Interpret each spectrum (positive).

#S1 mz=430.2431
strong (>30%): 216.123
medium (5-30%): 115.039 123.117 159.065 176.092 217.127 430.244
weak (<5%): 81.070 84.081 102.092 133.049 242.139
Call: Composition C21H36NO8+; not identified further. Class: Carboxylic acids and derivatives. Estimated probability 0.99. It comes off at 539 s. Collision energy 30.
Peak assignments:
- 81.070 C6H9+
- 115.039 C5H7O3+
- 123.117 C9H15+
- 159.065 C7H11O4+
- 176.092 C7H14NO4+
- 216.123 C10H18NO4+
- 242.139 C12H20NO4+
- 430.244 precursor

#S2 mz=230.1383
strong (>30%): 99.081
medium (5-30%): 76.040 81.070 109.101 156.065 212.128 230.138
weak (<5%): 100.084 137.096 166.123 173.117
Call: Composition C11H20NO4+; not identified further. Class: Carboxylic acids and derivatives. Estimated probability 1.00. It comes off at 542 s. Collision energy 30.
Peak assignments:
- 76.040 C2H6NO2+
- 81.070 C6H9+
- 99.081 C6H11O+
- 109.101 C8H13+
- 156.065 C7H10NO3+
- 166.123 C10H16NO+
- 212.128 C11H18NO3+
- 230.138 precursor

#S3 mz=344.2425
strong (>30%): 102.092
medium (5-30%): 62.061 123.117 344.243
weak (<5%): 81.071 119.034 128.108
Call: Likely formula C18H33NO5 ([M+H]+, ion C18H34NO5+). Class: Fatty Acyls. Estimated probability 0.98. It comes off at 542 s. Collision energy 30.
Ranked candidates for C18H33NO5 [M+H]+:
- 0.07 CCCOC(=O)CCC(=O)OC1CC(C)(C)N(CCO)C(C)(C)C1 (in silico)
- 0.04 CC(C)OC(=O)CCC(=O)OC1CC(C)(C)N(CCO)C(C)(C)C1 (in silico)
- 0.89 none of these
Peak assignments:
- 62.061 C2H8NO+
- 102.092 C5H12NO+
- 123.117 C9H15+
- 128.108 C7H14NO+
- 344.243 precursor

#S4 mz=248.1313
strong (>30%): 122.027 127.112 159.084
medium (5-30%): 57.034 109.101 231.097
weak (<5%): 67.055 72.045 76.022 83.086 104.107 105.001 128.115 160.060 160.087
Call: Likely formula C11H21NO3S ([M+H]+, ion C11H22NO3S+). Class: Carboxylic acids and derivatives. Estimated probability 0.98. It comes off at 549 s. Collision energy 30.
Ranked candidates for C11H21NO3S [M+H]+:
- 0.10 CCCCCC(=O)CCSCC(N)C(=O)O (in silico)
- 0.90 none of these
Peak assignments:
- 57.034 C3H5O+
- 67.055 C5H7+
- 72.045 C3H6NO+
- 76.022 C2H6NS+
- 109.101 C8H13+
- 122.027 C3H8NO2S+
- 127.112 C8H15O+
- 159.084 C8H15OS+

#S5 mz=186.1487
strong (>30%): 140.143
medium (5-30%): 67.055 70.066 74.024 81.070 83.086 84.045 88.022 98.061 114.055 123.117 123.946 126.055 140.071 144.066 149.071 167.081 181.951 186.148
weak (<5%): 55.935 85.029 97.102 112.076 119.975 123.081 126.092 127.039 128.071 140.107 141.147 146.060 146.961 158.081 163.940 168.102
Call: Likely formula C10H19NO2 ([M+H]+, ion C10H20NO2+). Estimated probability 0.96. It comes off at 552 s. Collision energy 30.
Ranked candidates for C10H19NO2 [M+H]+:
- 0.13 5-pentylpyrrolidine-2-carboxylic acid, CCCCCC1CCC(C(=O)O)N1
- 0.11 2-aminodec-4-enoic acid, CCCCCC=CCC(N)C(=O)O
- 0.76 none of these
Peak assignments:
- 67.055 C5H7+
- 70.066 C4H8N+
- 74.024 C2H4NO2+
- 81.070 C6H9+
- 83.086 C6H11+
- 84.045 C4H6NO+
- 85.029 C4H5O2+
- 98.061 C5H8NO+
- 112.076 C6H10NO+
- 114.055 C5H8NO2+
- 123.117 C9H15+
- 140.107 C8H14NO+
- 140.143 C9H18N+
- 186.148 precursor

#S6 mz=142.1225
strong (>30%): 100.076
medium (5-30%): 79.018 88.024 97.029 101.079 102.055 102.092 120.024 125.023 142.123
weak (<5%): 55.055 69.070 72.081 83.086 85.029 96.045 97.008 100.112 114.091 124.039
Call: Composition C8H16NO+; not identified further. Estimated probability 0.93. It comes off at 561 s. Collision energy 30.
Peak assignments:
- 100.076 C5H10NO+
- 102.092 C5H12NO+
- 142.123 precursor

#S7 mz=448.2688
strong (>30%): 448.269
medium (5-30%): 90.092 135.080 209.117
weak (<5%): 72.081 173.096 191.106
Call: Ion formula probably C25H38NO6+. Class: Benzene and substituted derivatives. Estimated probability 0.85. It comes off at 570 s. Collision energy 30.
Peak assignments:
- 72.081 C4H10N+
- 90.092 C4H12NO+
- 135.080 C9H11O+
- 173.096 C12H13O+
- 191.106 C12H15O2+
- 209.117 C12H17O3+
- 448.269 precursor

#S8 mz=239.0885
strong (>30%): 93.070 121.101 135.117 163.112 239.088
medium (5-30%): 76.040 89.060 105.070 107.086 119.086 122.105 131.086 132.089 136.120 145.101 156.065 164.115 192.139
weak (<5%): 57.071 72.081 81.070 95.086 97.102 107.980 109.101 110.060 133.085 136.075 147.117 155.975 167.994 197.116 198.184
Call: Composition C10H16NaO5+; not identified further. This ion alone may not settle the call. Estimated probability 0.97. It comes off at 571 s. Collision energy 30.
Peak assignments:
- 81.070 C6H9+
- 89.060 C4H9O2+
- 93.070 C7H9+
- 95.086 C7H11+
- 105.070 C8H9+
- 107.086 C8H11+
- 119.086 C9H11+
- 121.101 C9H13+
- 131.086 C10H11+
- 239.088 precursor

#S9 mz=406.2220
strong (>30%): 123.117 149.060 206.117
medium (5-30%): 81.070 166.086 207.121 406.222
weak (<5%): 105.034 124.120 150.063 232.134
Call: Ion formula probably C22H32NO6+. Estimated probability 0.77. It comes off at 573 s. Collision energy 30.
Peak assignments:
- 81.070 C6H9+
- 123.117 C9H15+
- 149.060 C9H9O2+
- 166.086 C9H12NO2+
- 206.117 C12H16NO2+
- 406.222 precursor

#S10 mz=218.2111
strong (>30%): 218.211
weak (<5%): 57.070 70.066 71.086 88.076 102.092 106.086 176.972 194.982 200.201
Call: Composition C12H28NO2+; not identified further. Class: Organonitrogen compounds. Estimated probability 1.00. It comes off at 577 s. Collision energy 30.
Peak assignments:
- 57.070 C4H9+
- 70.066 C4H8N+
- 71.086 C5H11+
- 88.076 C4H10NO+
- 102.092 C5H12NO+
- 106.086 C4H12NO2+
- 200.201 C12H26NO+
- 218.211 precursor

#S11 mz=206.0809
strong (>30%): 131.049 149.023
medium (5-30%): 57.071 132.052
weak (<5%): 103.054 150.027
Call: Composition C11H12NO3+; not identified further. Estimated probability 1.00. It comes off at 579 s. Collision energy 30.
Peak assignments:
- 131.049 C9H7O+
- 149.023 C8H5O3+

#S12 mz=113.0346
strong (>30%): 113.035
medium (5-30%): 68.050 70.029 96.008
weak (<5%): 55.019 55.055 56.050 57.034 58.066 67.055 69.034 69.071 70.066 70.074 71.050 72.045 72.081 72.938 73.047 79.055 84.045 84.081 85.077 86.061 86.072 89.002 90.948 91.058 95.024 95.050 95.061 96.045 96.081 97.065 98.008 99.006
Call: Likely formula C4H4N2O2 ([M+H]+, ion C4H5N2O2+). Estimated probability 0.99. It comes off at 585 s. Collision energy 30.
Ranked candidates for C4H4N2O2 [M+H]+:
- 0.28 Uracil, O=c1cc[nH]c(=O)[nH]1
- 0.72 none of these
Peak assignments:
- 55.019 C3H3O+
- 70.029 C3H4NO+
- 95.024 C4H3N2O+
- 96.008 C4H2NO2+
- 113.035 precursor

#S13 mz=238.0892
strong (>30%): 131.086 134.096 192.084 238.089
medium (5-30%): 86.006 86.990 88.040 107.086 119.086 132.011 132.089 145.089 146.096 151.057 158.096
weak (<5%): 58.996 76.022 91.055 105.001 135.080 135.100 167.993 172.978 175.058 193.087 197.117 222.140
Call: Likely formula C12H15NO2S ([M+H]+, ion C12H16NO2S+). Class: Carboxylic acids and derivatives. Estimated probability 0.99. It comes off at 589 s. Collision energy 30.
Peak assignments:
- 76.022 C2H6NS+
- 86.006 C3H4NS+
- 86.990 C3H3OS+
- 88.040 C3H6NO2+
- 107.086 C8H11+
- 119.086 C9H11+
- 131.086 C10H11+
- 132.011 C4H6NO2S+
- 134.096 C9H12N+
- 146.096 C10H12N+
- 151.057 C9H11S+
- 158.096 C11H12N+
- 175.058 C11H11S+
- 192.084 C11H14NS+
- 238.089 precursor

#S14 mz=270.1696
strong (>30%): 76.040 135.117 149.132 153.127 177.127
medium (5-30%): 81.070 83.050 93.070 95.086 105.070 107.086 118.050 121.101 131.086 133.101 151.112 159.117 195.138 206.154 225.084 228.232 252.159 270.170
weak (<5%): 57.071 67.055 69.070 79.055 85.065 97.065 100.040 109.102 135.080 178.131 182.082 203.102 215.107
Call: Likely formula C14H23NO4 ([M+H]+, ion C14H24NO4+). Class: Carboxylic acids and derivatives. Estimated probability 0.70. It comes off at 589 s. Collision energy 30.
Ranked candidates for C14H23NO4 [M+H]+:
- 0.12 CCCCCC1C(=O)CCC1CC(=O)NCC(=O)O (in silico)
- 0.88 none of these
Peak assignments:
- 76.040 C2H6NO2+
- 81.070 C6H9+
- 83.050 C5H7O+
- 93.070 C7H9+
- 95.086 C7H11+
- 105.070 C8H9+
- 107.086 C8H11+
- 118.050 C4H8NO3+
- 121.101 C9H13+
- 131.086 C10H11+
- 133.101 C10H13+
- 135.117 C10H15+
- 149.132 C11H17+
- 151.112 C10H15O+
- 153.127 C10H17O+
- 159.117 C12H15+
- 177.127 C12H17O+
- 195.138 C12H19O2+
- 206.154 C13H20NO+
- 252.159 C14H22NO3+
- 270.170 precursor

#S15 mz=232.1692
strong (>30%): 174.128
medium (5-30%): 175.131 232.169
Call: Composition C15H22NO+; not identified further. Estimated probability 0.96. It comes off at 589 s. Collision energy 30.
Peak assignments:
- 174.128 C12H16N+
- 232.169 precursor

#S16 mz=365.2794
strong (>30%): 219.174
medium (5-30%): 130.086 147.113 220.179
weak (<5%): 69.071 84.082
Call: Likely formula C21H36N2O3 ([M+H]+, ion C21H37N2O3+). Class: Carboxylic acids and derivatives. Estimated probability 0.99. It comes off at 589 s. Collision energy 30.
Ranked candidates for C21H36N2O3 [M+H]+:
- 0.20 CC(C)(C)c1cc(CNCCCCC(N)C(=O)O)cc(C(C)(C)C)c1O (in silico)
- 0.80 none of these
Peak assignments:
- 130.086 C6H12NO2+
- 147.113 C6H15N2O2+
- 219.174 C15H23O+

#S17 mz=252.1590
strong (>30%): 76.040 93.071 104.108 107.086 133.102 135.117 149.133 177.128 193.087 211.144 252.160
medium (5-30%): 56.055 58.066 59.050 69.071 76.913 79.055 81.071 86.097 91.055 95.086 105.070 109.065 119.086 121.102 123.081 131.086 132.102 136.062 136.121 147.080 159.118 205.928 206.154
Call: Composition C14H22NO3+; not identified further. Class: Carboxylic acids and derivatives. Estimated probability 0.99. It comes off at 589 s. Collision energy 30.
Peak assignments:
- 59.050 C3H7O+
- 69.071 C5H9+
- 76.040 C2H6NO2+
- 79.055 C6H7+
- 81.071 C6H9+
- 86.097 C5H12N+
- 91.055 C7H7+
- 93.071 C7H9+
- 95.086 C7H11+
- 104.108 C5H14NO+
- 105.070 C8H9+
- 107.086 C8H11+
- 109.065 C7H9O+
- 119.086 C9H11+
- 121.102 C9H13+
- 123.081 C8H11O+
- 131.086 C10H11+
- 132.102 C6H14NO2+
- 133.102 C10H13+
- 135.117 C10H15+
- 147.080 C10H11O+
- 149.133 C11H17+
- 159.118 C12H15+
- 177.128 C12H17O+
- 193.087 C11H13O3+
- 206.154 C13H20NO+
- 252.160 precursor

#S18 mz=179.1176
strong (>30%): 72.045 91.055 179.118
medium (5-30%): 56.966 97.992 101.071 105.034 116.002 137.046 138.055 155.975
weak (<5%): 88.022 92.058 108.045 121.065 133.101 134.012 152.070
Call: Composition C10H15N2O+; not identified further. Class: Benzene and substituted derivatives. Estimated probability 0.96. It comes off at 590 s. Collision energy 30.
Peak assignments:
- 72.045 C3H6NO+
- 91.055 C7H7+
- 101.071 C4H9N2O+
- 105.034 C7H5O+
- 179.118 precursor

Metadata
Source: Mus musculus
Mass spectrometer: Thermo Q Exactive Orbitrap
Time: day 21 after surgery
Treatment: sham surgery
Method: positive mode
Strain: C57BL/6
Material: kidney
This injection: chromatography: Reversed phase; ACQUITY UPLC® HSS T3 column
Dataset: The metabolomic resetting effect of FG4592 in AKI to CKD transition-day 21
